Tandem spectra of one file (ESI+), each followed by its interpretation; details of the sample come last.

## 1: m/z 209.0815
VS (50-100%): 149.0597 [C9H9O2+ (loss of C2H4O2)], 121.0648 [C8H9O+ (loss of C3H4O3)], 106.0413 [C7H6O+•]. S (20-50%): 209.0812 [precursor], 181.0858 [C10H13O3+ (loss of CO)], 177.0546 [C10H9O3+ (loss of CH4O)], 153.0909 [C9H13O2+ (loss of C2O2)], 125.0597 [C7H9O2+ (loss of C4H4O2)], 123.0804 [C8H11O+ (loss of C3H2O3)], 93.0699 [C7H9+ (loss of C4H4O4)], 93.0334 [C6H5O+ (loss of C5H8O3)], 91.0542 [C7H7+ (loss of C4H6O4)]. M (5-20%): 191.1429, 191.1067, 191.0701 [C11H11O3+ (loss of H2O)], 173.1320, 163.1116, 163.0755 [C10H11O2+ (loss of CH2O2)], 153.0547 [C8H9O3+ (loss of C3H4O)], 151.1117, 149.0962, 148.0518, 145.0285 [C9H5O2+ (loss of C2H8O2)], 135.0803 [C9H11O+ (loss of C2H2O3)], 134.0364, 133.1010, 131.0856 [C10H11+ (loss of CH2O4)], 121.1011 [C9H13+ (loss of C2O4)], 109.0645 [C7H9O+ (loss of C4H4O3)], 107.0855 [C8H11+ (loss of C3H2O4)], 105.0699 [C8H9+ (loss of C3H4O4)], 103.0542 [C8H7+ (loss of C3H6O4)], 99.0440 [C5H7O2+ (loss of C6H6O2)], 97.0647 [C6H9O+ (loss of C5H4O3)], 95.0854 [C7H11+ (loss of C4H2O4)], 95.0491 [C6H7O+ (loss of C5H6O3)].
Result: The ion is C11H13O4+. RT = 3.8 min

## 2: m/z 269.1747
VS (50-100%): 269.1747 [precursor], 149.1326 [C11H17+ (loss of C4H8O4)], 93.0700 [C7H9+ (loss of C8H16O4)], 81.0701 [C6H9+ (loss of C9H16O4)]. S (20-50%): 159.1170 [C12H15+ (loss of C3H10O4)], 133.1012 [C10H13+ (loss of C5H12O4)], 121.1012 [C9H13+ (loss of C6H12O4)], 107.0856 [C8H11+ (loss of C7H14O4)], 97.0649 [C6H9O+ (loss of C9H16O3)], 95.0856 [C7H11+ (loss of C8H14O4)], 91.0543 [C7H7+ (loss of C8H18O4)], 83.0856 [C6H11+ (loss of C9H14O4)], 79.0545 [C6H7+ (loss of C9H18O4)]. M (5-20%): 195.1379 [C12H19O2+ (loss of C3H6O2)], 177.1274 [C12H17O+ (loss of C3H8O3)], 135.1168 [C10H15+ (loss of C5H10O4)], 131.0855 [C10H11+ (loss of C5H14O4)], 125.0963 [C8H13O+ (loss of C7H12O3)], 123.1168 [C9H15+ (loss of C6H10O4)], 117.0699 [C9H9+ (loss of C6H16O4)], 111.0805 [C7H11O+ (loss of C8H14O3)], 109.0648 [C7H9O+ (loss of C8H16O3)], 105.0700 [C8H9+ (loss of C7H16O4)], 99.0805 [C6H11O+ (loss of C9H14O3)], 99.0442 [C5H7O2+ (loss of C10H18O2)], 95.0491 [C6H7O+ (loss of C9H18O3)], 85.0650 [C5H9O+ (loss of C10H16O3)], 83.0492 [C5H7O+ (loss of C10H18O3)]. W (0-5%): 233.1532 [C15H21O2+ (loss of 2 H2O)], 165.1272, 151.1119 [C10H15O+ (loss of C5H10O3)], 147.1170, 135.0805 [C9H11O+ (loss of C6H14O3)], 123.0802 [C8H11O+ (loss of C7H14O3)], 119.0857, 109.1014.
Result: The ion is C15H25O4+. RT = 3.9 min

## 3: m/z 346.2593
VS (50-100%): 311.2213 [C18H31O4+ (loss of H2O + NH3)], 293.2109 [C18H29O3+ (loss of 2 H2O + NH3)], 275.2009 [C18H27O2+ (loss of H9NO3)], 211.1692 [C13H23O2+ (loss of C5H13NO3)], 193.1587, 155.1066 [C9H15O2+ (loss of C9H21NO3)], 127.1118 [C8H15O+]. S (20-50%): 189.1274 [C13H17O+ (loss of C5H19NO4)], 175.1480 [C13H19+ (loss of C5H17NO5)], 165.1269 [C11H17O+ (loss of C7H19NO4)], 133.1012 [C10H13+], 125.0960 [C8H13O+], 123.0803 [C8H11O+], 109.1013 [C8H13+], 107.0854 [C8H11+], 105.0699 [C8H9+]. M (5-20%): 257.1902 [C18H25O+ (loss of H11NO4)], 217.1586 [C15H21O+ (loss of C3H15NO4)], 207.1375, 171.1170 [C13H15+ (loss of C5H21NO5)], 169.1224 [C10H17O2+ (loss of C8H19NO3)], 151.1120 [C10H15O+ (loss of C8H21NO4)], 149.0964 [C10H13O+ (loss of C8H23NO4)], 147.1167 [C11H15+ (loss of C7H21NO5)], 145.1012 [C11H13+], 137.0963 [C9H13O+], 135.1168 [C10H15+], 135.0801 [C9H11O+], 127.0751 [C7H11O2+], 119.0854 [C9H11+], 99.0802 [C6H11O+], 99.0442 [C5H7O2+], 95.0854 [C7H11+], 93.0698 [C7H9+], 85.0648 [C5H9O+], 81.0701 [C6H9+].
Result: Likely formula C18H32O5 ([M+NH4]+, ion C18H36NO5+). RT = 3.8 min

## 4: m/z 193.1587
VS (50-100%): 193.1587 [precursor], 175.1482 [C13H19+ (loss of H2O)], 135.1168 [C10H15+ (loss of C3H6O)]. S (20-50%): 133.1012 [C10H13+ (loss of C3H8O)], 107.0856 [C8H11+ (loss of C5H10O)]. M (5-20%): 147.1169 [C11H15+ (loss of C2H6O)], 137.0960 [C9H13O+ (loss of C4H8)], 123.1169 [C9H15+ (loss of C4H6O)], 123.0804 [C8H11O+ (loss of C5H10)], 119.0856 [C9H11+ (loss of C4H10O)], 105.0699 [C8H9+ (loss of C5H12O)], 95.0855 [C7H11+ (loss of C6H10O)], 93.0699 [C7H9+ (loss of C6H12O)], 81.0701 [C6H9+ (loss of C7H12O)]. W (0-5%): 161.0598, 151.1115, 121.1013 [C9H13+ (loss of C4H8O)], 109.1012, 109.0649 [C7H9O+ (loss of C6H12)], 91.0542 [C7H7+ (loss of C6H14O)], 79.0545.
Result: Likely formula C13H20O ([M+H]+, ion C13H21O+). RT = 3.9 min.
Candidates for C13H20O [M+H]+, with the chance of each: Ionone, CC(=O)C=CC1C(C)=CCCC1(C)C (0.10); 1-(3-methyl-6-prop-1-en-2-ylcyclohex-2-en-1-yl)propan-2-one, C=C(C)C1CCC(C)=CC1CC(C)=O (0.05); pseudoionone, CC(=O)C=CC=C(C)CCC=C(C)C (0.04); other (0.81)

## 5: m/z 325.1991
VS (50-100%): 325.1992 [precursor]. S (20-50%): 99.0440 [C5H7O2+], 83.0494 [C5H7O+], 81.0700 [C6H9+]. M (5-20%): 307.1903 [C18H27O4+ (loss of H2O)], 307.1572, 289.1787 [C18H25O3+ (loss of 2 H2O)], 165.0904 [C10H13O2+ (loss of C8H16O3)], 163.1125 [C11H15O+ (loss of C7H14O4)], 161.0966 [C11H13O+ (loss of C7H16O4)], 156.0116, 153.0915 [C9H13O2+ (loss of C9H16O3)], 151.1118 [C10H15O+ (loss of C8H14O4)], 149.0960 [C10H13O+ (loss of C8H16O4)], 147.1164 [C11H15+ (loss of C7H14O5)], 141.0910 [C8H13O2+ (loss of C10H16O3)], 137.0960 [C9H13O+ (loss of C9H16O4)], 135.0806 [C9H11O+ (loss of C9H18O4)], 133.1011 [C10H13+ (loss of C8H16O5)], 127.0754 [C7H11O2+ (loss of C11H18O3)], 125.0964 [C8H13O+], 125.0599 [C7H9O2+], 123.0804 [C8H11O+], 121.1013 [C9H13+], 119.0856 [C9H11+], 111.0807 [C7H11O+], 109.1013 [C8H13+], 109.0650 [C7H9O+], 107.0855 [C8H11+], 105.0698 [C8H9+], 99.0802 [C6H11O+], 97.0648 [C6H9O+], 95.0854 [C7H11+], 95.0492 [C6H7O+], 93.0699 [C7H9+], 91.0542 [C7H7+].
Result: The ion is C18H29O5+. RT = 3.9 min

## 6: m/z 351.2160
VS (50-100%): 351.2148 [precursor]. M (5-20%): 333.2057 [C20H29O4+ (loss of H2O)], 315.1956 [C20H27O3+ (loss of 2 H2O)], 293.1749 [C17H25O4+ (loss of C3H6O)], 251.1257, 209.1172 [C12H17O3+ (loss of C8H14O2)], 195.1021 [C11H15O3+ (loss of C9H16O2)], 183.1018 [C10H15O3+ (loss of C10H16O2)], 167.1069 [C10H15O2+ (loss of C10H16O3)], 165.0911 [C10H13O2+ (loss of C10H18O3)], 149.0963 [C10H13O+], 125.0963 [C8H13O+], 125.0598 [C7H9O2+], 123.0806 [C8H11O+], 107.0857 [C8H11+], 99.0440 [C5H7O2+], 93.0699 [C7H9+]. W (0-5%): 275.1644 [C17H23O3+ (loss of C3H8O2)], 189.1275 [C13H17O+ (loss of C7H14O4)], 171.1171 [C13H15+ (loss of C7H16O5)], 163.1115 [C11H15O+ (loss of C9H16O4)], 151.1120 [C10H15O+], 147.1172 [C11H15+], 145.1015 [C11H13+], 139.0754 [C8H11O2+], 135.0802 [C9H11O+], 121.1012 [C9H13+], 119.0856 [C9H11+], 111.0804 [C7H11O+], 109.1016 [C8H13+], 109.0648 [C7H9O+], 105.0699 [C8H9+], 101.0598 [C5H9O2+], 99.0806 [C6H11O+], 95.0857 [C7H11+], 81.0701 [C6H9+].
Result: The ion is C20H31O5+. RT = 3.9 min

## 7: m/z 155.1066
VS (50-100%): 95.0855 [C7H11+ (loss of C2H4O2)]. S (20-50%): 113.9636, 109.1012 [C8H13+ (loss of CH2O2)], 85.0285 [C4H5O2+ (loss of C5H10)]. M (5-20%): 155.1065 [precursor], 137.0960 [C9H13O+ (loss of H2O)], 131.9742, 127.1118 [C8H15O+ (loss of CO)], 119.0855 [C9H11+ (loss of 2 H2O)], 113.0597 [C6H9O2+ (loss of C3H6)], 109.0646 [C7H9O+ (loss of C2H6O)], 99.0804 [C6H11O+ (loss of C3H4O)], 99.0441 [C5H7O2+ (loss of C4H8)], 97.0647 [C6H9O+ (loss of C3H6O)], 95.0491 [C6H7O+ (loss of C3H8O)], 93.0699 [C7H9+ (loss of C2H6O2)], 91.0543 [C7H7+ (loss of C2H8O2)], 90.9477, 81.0701 [C6H9+ (loss of C3H6O2)]. W (0-5%): 81.0336 [C5H5O+ (loss of C4H10O)].
Result: Likely formula C9H14O2 ([M+H]+, ion C9H15O2+). RT = 3.8 min.
Candidates for C9H14O2 [M+H]+, with the chance of each: 5-pent-1-enyloxolan-2-one, CCCC=CC1CCC(=O)O1 (0.14); 5-(3-methylbut-1-enyl)oxolan-2-one, CC(C)C=CC1CCC(=O)O1 (0.04); other (0.82)

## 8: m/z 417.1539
VS (50-100%): 191.0702 [C11H11O3+], 181.0495 [C9H9O4+], 167.0703 [C9H11O3+]. S (20-50%): 173.0598 [C11H9O2+], 131.0492 [C9H7O+]. M (5-20%): 417.1543 [precursor], 387.1441 [C21H23O7+ (loss of CH2O)], 233.0803 [C13H13O4+ (loss of C9H12O4)], 163.0753 [C10H11O2+], 148.0520, 145.0649 [C10H9O+], 107.0493 [C7H7O+], 103.0541 [C8H7+]. W (0-5%): 385.1282 [C21H21O7+ (loss of CH4O)], 263.0923, 235.0964 [C13H15O4+ (loss of C9H10O4)], 205.0859 [C12H13O3+], 195.0656, 187.0753, 175.0749, 171.0651, 161.0597, 133.0646, 117.0699.
Result: The ion is C22H25O8+. Class: Furanoid lignans. RT = 3.8 min

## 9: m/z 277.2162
VS (50-100%): 277.2159 [precursor], 149.1326 [C11H17+ (loss of C7H12O2)], 133.1012 [C10H13+ (loss of C8H16O2)], 121.1012 [C9H13+ (loss of C9H16O2)], 107.0856 [C8H11+ (loss of C10H18O2)]. S (20-50%): 259.2057 [C18H27O+ (loss of H2O)], 259.1696, 201.1639 [C15H21+ (loss of C3H8O2)], 173.1325 [C13H17+ (loss of C5H12O2)], 159.1172 [C12H15+ (loss of C6H14O2)], 157.1012, 149.0962 [C10H13O+ (loss of C8H16O)], 147.1169 [C11H15+ (loss of C7H14O2)], 145.1014 [C11H13+ (loss of C7H16O2)], 135.1169 [C10H15+ (loss of C8H14O2)], 135.0802 [C9H11O+ (loss of C9H18O)], 131.0853 [C10H11+ (loss of C8H18O2)], 123.0804 [C8H11O+ (loss of C10H18O)], 119.0858 [C9H11+ (loss of C9H18O2)], 109.1013 [C8H13+ (loss of C10H16O2)], 109.0648 [C7H9O+ (loss of C11H20O)], 105.0699 [C8H9+ (loss of C10H20O2)], 99.0442 [C5H7O2+ (loss of C13H22)], 95.0856 [C7H11+ (loss of C11H18O2)], 93.0699 [C7H9+ (loss of C11H20O2)], 81.0700 [C6H9+ (loss of C12H20O2)]. M (5-20%): 219.1742 [C15H23O+ (loss of C3H6O)], 199.1476 [C15H19+ (loss of C3H10O2)], 171.1167, 161.1325 [C12H17+ (loss of C6H12O2)], 161.0962 [C11H13O+ (loss of C7H16O)], 151.1119 [C10H15O+ (loss of C8H14O)], 143.0857 [C11H11+ (loss of C7H18O2)], 137.0960 [C9H13O+ (loss of C9H16O)], 125.0964 [C8H13O+ (loss of C10H16O)], 79.0545 [C6H7+ (loss of C12H22O2)].
Result: The ion is C18H29O2+. RT = 3.9 min

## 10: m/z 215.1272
VS (50-100%): 151.0754 [C9H11O2+ (loss of C2H8O2)], 123.0804 [C8H11O+ (loss of C3H8O3)]. S (20-50%): 105.0700 [C8H9+ (loss of C3H10O4)], 95.0856 [C7H11+ (loss of C4H8O4)]. M (5-20%): 215.1268 [precursor], 197.1322, 197.1169 [C11H17O3+ (loss of H2O)], 173.1325, 173.0957, 169.1004, 159.1167, 159.0805, 157.1012, 145.1011, 131.0854 [C10H11+ (loss of CH8O4)], 81.0700 [C6H9+ (loss of C5H10O4)], 79.0543 [C6H7+ (loss of C5H12O4)]. W (0-5%): 187.1490, 187.1113, 169.0864, 156.0923, 155.0858, 143.0858, 141.0909 [C8H13O2+ (loss of C3H6O2)], 133.0648 [C9H9O+ (loss of C2H10O3)], 109.1009.
Result: Likely formula C11H18O4 ([M+H]+, ion C11H19O4+). RT = 3.8 min

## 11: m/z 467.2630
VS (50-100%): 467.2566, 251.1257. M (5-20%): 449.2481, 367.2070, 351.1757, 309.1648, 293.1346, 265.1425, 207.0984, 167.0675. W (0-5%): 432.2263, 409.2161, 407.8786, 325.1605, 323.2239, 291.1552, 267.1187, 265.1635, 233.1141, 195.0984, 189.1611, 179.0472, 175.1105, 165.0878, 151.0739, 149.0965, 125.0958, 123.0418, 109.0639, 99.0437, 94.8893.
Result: No confident match or formula. RT = 3.9 min

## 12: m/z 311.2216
VS (50-100%): 193.1587 [C13H21O+ (loss of C5H10O3)], 127.1117 [C8H15O+ (loss of C10H16O3)], 125.0961 [C8H13O+ (loss of C10H18O3)], 107.0855 [C8H11+]. S (20-50%): 293.2106 [C18H29O3+ (loss of H2O)], 275.2007 [C18H27O2+ (loss of 2 H2O)], 211.1691 [C13H23O2+ (loss of C5H8O2)], 189.1274, 175.1482 [C13H19+ (loss of C5H12O4)], 165.1275 [C11H17O+ (loss of C7H14O3)], 155.1066 [C9H15O2+ (loss of C9H16O2)], 151.1118 [C10H15O+ (loss of C8H16O3)], 149.0961 [C10H13O+ (loss of C8H18O3)], 147.1168 [C11H15+ (loss of C7H16O4)], 135.1168 [C10H15+ (loss of C8H16O4)], 133.1011 [C10H13+ (loss of C8H18O4)], 127.0753 [C7H11O2+ (loss of C11H20O2)], 123.0804 [C8H11O+ (loss of C10H20O3)], 119.0854 [C9H11+ (loss of C9H20O4)], 109.1012 [C8H13+], 105.0699 [C8H9+], 99.0804 [C6H11O+], 99.0440 [C5H7O2+], 93.0699 [C7H9+]. M (5-20%): 257.1902 [C18H25O+ (loss of 3 H2O)], 217.1587 [C15H21O+ (loss of C3H10O3)], 207.1378 [C13H19O2+ (loss of C5H12O2)], 171.1169 [C13H15+ (loss of C5H16O4)], 169.1223 [C10H17O2+ (loss of C8H14O2)], 159.1169 [C12H15+ (loss of C6H16O4)], 145.1011 [C11H13+ (loss of C7H18O4)], 137.0961 [C9H13O+ (loss of C9H18O3)], 121.1012 [C9H13+ (loss of C9H18O4)], 95.0855 [C7H11+], 85.0650 [C5H9O+], 81.0701 [C6H9+].
Result: The ion is C18H31O4+. RT = 3.8 min

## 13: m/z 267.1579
VS (50-100%): 267.1577 [precursor], 209.1172 [C12H17O3+ (loss of C3H6O)]. S (20-50%): 249.1485 [C15H21O3+ (loss of H2O)], 231.1383 [C15H19O2+ (loss of 2 H2O)], 191.1063 [C12H15O2+ (loss of C3H8O2)], 189.1270 [C13H17O+ (loss of C2H6O3)], 181.1220 [C11H17O2+ (loss of C4H6O2)], 167.1066 [C10H15O2+ (loss of C5H8O2)], 163.1120 [C11H15O+ (loss of C4H8O3)], 147.1169 [C11H15+ (loss of C4H8O4)], 145.1011 [C11H13+ (loss of C4H10O4)], 133.1013 [C10H13+ (loss of C5H10O4)], 125.0596 [C7H9O2+ (loss of C8H14O2)], 123.0807 [C8H11O+ (loss of C7H12O3)], 121.1012 [C9H13+ (loss of C6H10O4)], 121.0648 [C8H9O+ (loss of C7H14O3)], 119.0856 [C9H11+ (loss of C6H12O4)], 111.0804 [C7H11O+ (loss of C8H12O3)], 109.0648 [C7H9O+ (loss of C8H14O3)], 107.0857 [C8H11+ (loss of C7H12O4)], 105.0699 [C8H9+ (loss of C7H14O4)], 99.0441 [C5H7O2+ (loss of C10H16O2)], 97.0648 [C6H9O+ (loss of C9H14O3)], 95.0855 [C7H11+ (loss of C8H12O4)], 93.0700 [C7H9+ (loss of C8H14O4)], 85.0648 [C5H9O+ (loss of C10H14O3)], 81.0701 [C6H9+ (loss of C9H14O4)]. M (5-20%): 207.1375 [C13H19O2+ (loss of C2H4O2)], 171.1166 [C13H15+ (loss of C2H8O4)], 161.1324 [C12H17+ (loss of C3H6O4)], 161.0959 [C11H13O+ (loss of C4H10O3)], 149.0961 [C10H13O+ (loss of C5H10O3)], 135.0802 [C9H11O+ (loss of C6H12O3)], 109.1012 [C8H13+ (loss of C7H10O4)], 101.0598 [C5H9O2+ (loss of C10H14O2)], 99.0805 [C6H11O+ (loss of C9H12O3)].
Result: The ion is C15H23O4+. RT = 3.8 min

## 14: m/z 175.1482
VS (50-100%): 175.1483 [precursor]. S (20-50%): 133.1013 [C10H13+ (loss of C3H6)], 119.0856 [C9H11+ (loss of C4H8)]. M (5-20%): 147.1169 [C11H15+ (loss of C2H4)], 105.0700 [C8H9+ (loss of C5H10)], 95.0856 [C7H11+ (loss of C6H8)], 81.0701 [C6H9+ (loss of C7H10)]. W (0-5%): 160.1248, 145.1009, 107.0856 [C8H11+ (loss of C5H8)], 93.0700 [C7H9+ (loss of C6H10)], 91.0543 [C7H7+ (loss of C6H12)].
Result: The ion is C13H19+. RT = 3.9 min

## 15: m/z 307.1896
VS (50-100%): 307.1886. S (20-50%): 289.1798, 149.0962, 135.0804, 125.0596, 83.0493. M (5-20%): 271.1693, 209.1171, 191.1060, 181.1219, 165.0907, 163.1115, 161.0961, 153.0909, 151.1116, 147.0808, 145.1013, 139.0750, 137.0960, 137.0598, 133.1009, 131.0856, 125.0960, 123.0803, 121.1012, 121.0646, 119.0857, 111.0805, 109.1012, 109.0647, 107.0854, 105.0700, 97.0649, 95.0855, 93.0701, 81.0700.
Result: No annotation. RT = 3.9 min

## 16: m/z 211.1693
VS (50-100%): 135.1168 [C10H15+ (loss of C3H8O2)], 99.0441 [C5H7O2+ (loss of C8H16)]. S (20-50%): 175.1482 [C13H19+ (loss of 2 H2O)], 141.0910 [C8H13O2+ (loss of C5H10)], 133.1012 [C10H13+ (loss of C3H10O2)]. M (5-20%): 211.1689 [precursor], 193.1588 [C13H21O+ (loss of H2O)], 153.1273 [C10H17O+ (loss of C3H6O)], 153.0910 [C9H13O2+ (loss of C4H10)], 147.1169 [C11H15+ (loss of C2H8O2)], 125.0962 [C8H13O+ (loss of C5H10O)], 123.1166 [C9H15+ (loss of C4H8O2)], 123.0803 [C8H11O+ (loss of C5H12O)], 119.0855, 109.1011 [C8H13+ (loss of C5H10O2)], 109.0650 [C7H9O+ (loss of C6H14O)], 107.0855 [C8H11+ (loss of C5H12O2)], 105.0697 [C8H9+ (loss of C5H14O2)], 97.0648 [C6H9O+ (loss of C7H14O)], 95.0856 [C7H11+ (loss of C6H12O2)], 95.0492 [C6H7O+ (loss of C7H16O)], 93.0700 [C7H9+ (loss of C6H14O2)], 91.0545 [C7H7+ (loss of C6H16O2)], 83.0857 [C6H11+ (loss of C7H12O2)], 81.0700 [C6H9+ (loss of C7H14O2)]. W (0-5%): 193.1224, 175.1119, 151.1115, 137.0962 [C9H13O+ (loss of C4H10O)], 123.0442, 121.1012, 111.0806 [C7H11O+ (loss of C6H12O)], 99.0803 [C6H11O+ (loss of C7H12O)].
Result: The ion is C13H23O2+. RT = 3.9 min

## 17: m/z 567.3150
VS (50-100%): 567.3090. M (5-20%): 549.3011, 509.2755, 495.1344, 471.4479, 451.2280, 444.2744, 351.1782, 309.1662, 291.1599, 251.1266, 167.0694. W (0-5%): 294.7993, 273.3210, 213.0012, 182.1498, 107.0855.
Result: Unknown. RT = 3.7 min

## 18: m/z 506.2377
VS (50-100%): 309.1485 [C20H21O3+ (loss of C6H15NO6)]. M (5-20%): 277.1234 [C19H17O2+], 267.1013 [C17H15O3+], 255.1016 [C16H15O3+], 249.1274 [C18H17O+], 235.0761 [C16H11O2+], 229.0863 [C14H13O3+], 185.0958 [C13H13O+], 163.0756 [C10H11O2+], 162.0678 [C10H10O2+•], 161.0596 [C10H9O2+], 137.0599 [C8H9O2+], 133.0647 [C9H9O+], 107.0491 [C7H7O+]. W (0-5%): 213.0911, 157.0649 [C11H9O+], 147.0806, 147.0441, 131.0494 [C9H7O+], 85.0286 [C4H5O2+].
Result: Likely formula C26H32O9 ([M+NH4]+, ion C26H36NO9+). RT = 3.9 min

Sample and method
Source given for the study: Homo sapiens
Acquired on: Q Exactive
Study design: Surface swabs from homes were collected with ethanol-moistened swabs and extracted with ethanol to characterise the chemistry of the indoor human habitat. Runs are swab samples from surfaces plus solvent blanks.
Extract: ethanol
Setting: house
Material: surface swab
Dataset: Homechem LCMS data
